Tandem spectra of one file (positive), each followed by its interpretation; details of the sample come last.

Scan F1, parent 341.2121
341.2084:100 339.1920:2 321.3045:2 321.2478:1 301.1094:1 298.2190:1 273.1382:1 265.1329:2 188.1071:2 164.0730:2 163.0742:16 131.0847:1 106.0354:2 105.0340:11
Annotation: Ion formula C20H30NaO3+; adduct and structure open. Another ion of the same compound would help confirm this. Estimated probability 0.97. Observed at 585 s.

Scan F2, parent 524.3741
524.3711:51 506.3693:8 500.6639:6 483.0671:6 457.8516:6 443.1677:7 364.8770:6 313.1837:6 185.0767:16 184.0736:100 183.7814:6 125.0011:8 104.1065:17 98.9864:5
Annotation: Peaks explained: 125.0011 C2H6O4P+, 104.1065 C5H14NO+. Level 3: LPC 18:0 | C26H54NO7P | [M+H]+. Observed at 598 s.

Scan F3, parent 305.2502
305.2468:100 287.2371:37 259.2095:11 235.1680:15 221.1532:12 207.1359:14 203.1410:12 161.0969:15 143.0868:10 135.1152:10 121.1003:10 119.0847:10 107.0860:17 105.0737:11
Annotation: Ion formula C20H33O2+; adduct and structure open. Estimated probability 1.00. Observed at 706 s.

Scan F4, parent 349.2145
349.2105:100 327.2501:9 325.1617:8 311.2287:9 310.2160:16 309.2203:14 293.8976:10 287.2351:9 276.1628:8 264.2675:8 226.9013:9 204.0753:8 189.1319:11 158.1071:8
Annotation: No confident match or formula. Observed at 708 s.

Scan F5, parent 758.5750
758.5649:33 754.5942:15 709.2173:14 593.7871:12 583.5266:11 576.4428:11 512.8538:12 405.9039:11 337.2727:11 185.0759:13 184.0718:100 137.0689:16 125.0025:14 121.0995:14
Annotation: PC 34:2, C42H80NO8P, [M+H]+; phosphatidylcholine by its class-specific fragments. Observed at 718 s.

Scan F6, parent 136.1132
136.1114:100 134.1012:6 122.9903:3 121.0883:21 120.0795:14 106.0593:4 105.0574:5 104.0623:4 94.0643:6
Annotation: Main product ions: 120.0795 C8H10N+, 94.0643 C6H8N+. Ion formula C9H14N+; adduct and structure open. Estimated probability 1.00. Observed at 720 s.

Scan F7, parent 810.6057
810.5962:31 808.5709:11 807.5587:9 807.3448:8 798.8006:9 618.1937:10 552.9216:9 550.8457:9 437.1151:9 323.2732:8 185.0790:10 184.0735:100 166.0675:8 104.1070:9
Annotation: Lipid: PC 38:4 (C46H84NO8P, [M+H]+). Observed at 722 s.

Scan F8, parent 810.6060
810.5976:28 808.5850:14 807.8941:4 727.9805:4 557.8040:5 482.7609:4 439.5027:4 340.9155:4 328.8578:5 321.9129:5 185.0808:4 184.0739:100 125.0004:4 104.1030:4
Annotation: Fragments: 185.0808 C9H13O4+, 125.0004 C2H6O4P+. Lipid: PC 38:4 (C46H84NO8P, [M+H]+). Only the total of carbons and double bonds is known. Observed at 729 s.

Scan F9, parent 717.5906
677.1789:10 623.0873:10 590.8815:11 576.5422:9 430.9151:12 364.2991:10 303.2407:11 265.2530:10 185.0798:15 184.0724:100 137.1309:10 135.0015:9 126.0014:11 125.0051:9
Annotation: sphingomyelin; SM 35:1;O2; C40H81N2O6P; [M+H]+. Observed at 729 s.

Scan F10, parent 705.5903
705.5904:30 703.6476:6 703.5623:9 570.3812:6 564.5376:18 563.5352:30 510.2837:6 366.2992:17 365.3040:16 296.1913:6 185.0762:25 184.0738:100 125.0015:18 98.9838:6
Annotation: Fragments are those of a sphingomyelin. Mass fits SM 34:0;O2, C39H81N2O6P, as [M+H]+. Only the total of carbons and double bonds is known. Observed at 743 s.

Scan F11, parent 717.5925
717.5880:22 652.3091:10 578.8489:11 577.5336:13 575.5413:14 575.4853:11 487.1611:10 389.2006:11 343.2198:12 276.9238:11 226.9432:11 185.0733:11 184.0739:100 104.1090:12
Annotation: [M+H]+ of SM 35:1;O2, C40H81N2O6P (rule-based lipid annotation). Observed at 747 s.

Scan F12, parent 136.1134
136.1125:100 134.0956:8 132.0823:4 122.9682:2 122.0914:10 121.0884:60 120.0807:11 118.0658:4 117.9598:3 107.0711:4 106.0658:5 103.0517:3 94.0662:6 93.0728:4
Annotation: Peaks explained: 120.0807 C8H10N+, 106.0658 C7H8N+, 94.0662 C6H8N+. Ion formula C9H14N+; adduct and structure open. Estimated probability 1.00. Observed at 749 s.

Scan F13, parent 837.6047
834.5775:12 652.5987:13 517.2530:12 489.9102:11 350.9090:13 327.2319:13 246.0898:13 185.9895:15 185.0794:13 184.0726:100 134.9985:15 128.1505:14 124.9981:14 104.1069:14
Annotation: Not annotated. Observed at 750 s.

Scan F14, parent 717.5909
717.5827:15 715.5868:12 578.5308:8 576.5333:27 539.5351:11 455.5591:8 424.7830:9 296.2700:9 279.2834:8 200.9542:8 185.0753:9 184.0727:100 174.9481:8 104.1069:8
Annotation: SM 35:1;O2, C40H81N2O6P, [M+H]+; sphingomyelin by its class-specific fragments. Observed at 754 s.

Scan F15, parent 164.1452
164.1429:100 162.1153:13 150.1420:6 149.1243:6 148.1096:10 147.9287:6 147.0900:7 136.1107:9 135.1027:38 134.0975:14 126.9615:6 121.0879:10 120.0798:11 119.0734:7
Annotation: Ion C11H18N+, likely [M+H]+ of C11H17N; structure open. Estimated probability 0.93. Observed at 755 s.

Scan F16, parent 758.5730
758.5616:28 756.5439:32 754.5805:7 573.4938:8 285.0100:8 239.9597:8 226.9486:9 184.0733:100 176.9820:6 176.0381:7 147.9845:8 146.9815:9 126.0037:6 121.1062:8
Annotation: Ion C42H81NO8P+, likely [M+H]+ of C42H80NO8P; structure open. Estimated probability 0.95. Observed at 758 s.

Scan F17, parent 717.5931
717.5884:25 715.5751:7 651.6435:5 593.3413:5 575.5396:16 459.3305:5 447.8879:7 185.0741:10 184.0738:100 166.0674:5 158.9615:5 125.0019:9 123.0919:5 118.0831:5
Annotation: Level 3: SM 35:1;O2 | C40H81N2O6P | [M+H]+. Observed at 771 s.

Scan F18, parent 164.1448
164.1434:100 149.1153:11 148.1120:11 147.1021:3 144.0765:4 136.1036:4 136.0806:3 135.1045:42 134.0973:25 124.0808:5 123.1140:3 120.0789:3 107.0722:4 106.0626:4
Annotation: Ion C11H18N+, likely [M+H]+ of C11H17N; structure open. Estimated probability 0.97. Observed at 785 s.

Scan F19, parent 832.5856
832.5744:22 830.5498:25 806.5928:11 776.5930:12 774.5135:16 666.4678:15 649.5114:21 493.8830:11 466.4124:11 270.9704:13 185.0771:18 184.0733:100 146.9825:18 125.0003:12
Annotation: Ion formula C46H84NNaO8P+; adduct and structure open. Another ion of the same compound would help confirm this. Estimated probability 0.90. Observed at 789 s.

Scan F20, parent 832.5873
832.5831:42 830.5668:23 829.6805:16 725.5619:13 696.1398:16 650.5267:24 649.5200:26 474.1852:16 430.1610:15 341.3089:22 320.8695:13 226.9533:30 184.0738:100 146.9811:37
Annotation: Ion formula C46H84NNaO8P+; adduct and structure open. Another ion of the same compound would help confirm this. Estimated probability 0.92. Observed at 791 s.

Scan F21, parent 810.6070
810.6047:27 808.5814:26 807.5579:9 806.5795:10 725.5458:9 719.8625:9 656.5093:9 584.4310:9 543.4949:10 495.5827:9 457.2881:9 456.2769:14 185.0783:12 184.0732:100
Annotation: Level 3: PC 38:4 | C46H84NO8P | [M+H]+. Observed at 792 s.

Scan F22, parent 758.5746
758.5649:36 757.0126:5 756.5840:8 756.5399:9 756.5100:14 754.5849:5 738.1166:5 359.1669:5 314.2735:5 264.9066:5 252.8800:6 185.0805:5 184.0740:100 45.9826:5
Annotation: Lipid PC 34:2 (C42H80NO8P, [M+H]+); chains and positions are not fixed. Estimated probability 1.00. Observed at 806 s.

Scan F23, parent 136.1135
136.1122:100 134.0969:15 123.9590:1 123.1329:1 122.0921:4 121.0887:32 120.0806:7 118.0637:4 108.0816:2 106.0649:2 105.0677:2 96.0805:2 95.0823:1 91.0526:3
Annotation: Peaks explained: 120.0806 C8H10N+, 108.0816 C7H10N+, 106.0649 C7H8N+, 91.0526 C7H7+. Ion formula C9H14N+; adduct and structure open. Estimated probability 1.00. Observed at 814 s.

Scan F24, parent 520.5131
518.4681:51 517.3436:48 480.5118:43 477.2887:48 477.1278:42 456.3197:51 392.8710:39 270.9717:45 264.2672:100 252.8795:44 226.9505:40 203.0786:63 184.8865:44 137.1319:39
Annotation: Fragments: 264.2672 C18H34N+, 137.1319 C10H17+. Cer 18:1;O2/16:0, C34H67NO3, [M+H-H2O]+; ceramide by its class-specific fragments. Double-bond positions are not determined. Observed at 828 s.

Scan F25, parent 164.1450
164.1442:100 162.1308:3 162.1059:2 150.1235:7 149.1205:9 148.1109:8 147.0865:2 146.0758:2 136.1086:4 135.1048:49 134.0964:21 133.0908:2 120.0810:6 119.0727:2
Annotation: Ion C11H18N+, likely [M+H]+ of C11H17N; structure open. Estimated probability 0.98. Observed at 849 s.

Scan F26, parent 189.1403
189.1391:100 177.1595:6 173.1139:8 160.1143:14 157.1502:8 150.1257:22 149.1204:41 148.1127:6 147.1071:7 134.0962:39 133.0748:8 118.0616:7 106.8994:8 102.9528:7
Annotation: Assigned ions: 150.1257 C10H16N+, 148.1127 C10H14N+, 134.0962 C9H12N+, 133.0748 C8H9N2+. Ion formula C12H17N2+; adduct and structure open. Estimated probability 0.99. Observed at 849 s.

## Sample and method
Sample origin: Streptococcus sp. C150
MS platform: maXis
Preparation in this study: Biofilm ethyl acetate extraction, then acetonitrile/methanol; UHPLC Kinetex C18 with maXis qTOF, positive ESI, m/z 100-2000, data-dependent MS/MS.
This injection: material: biofilm extract
Project: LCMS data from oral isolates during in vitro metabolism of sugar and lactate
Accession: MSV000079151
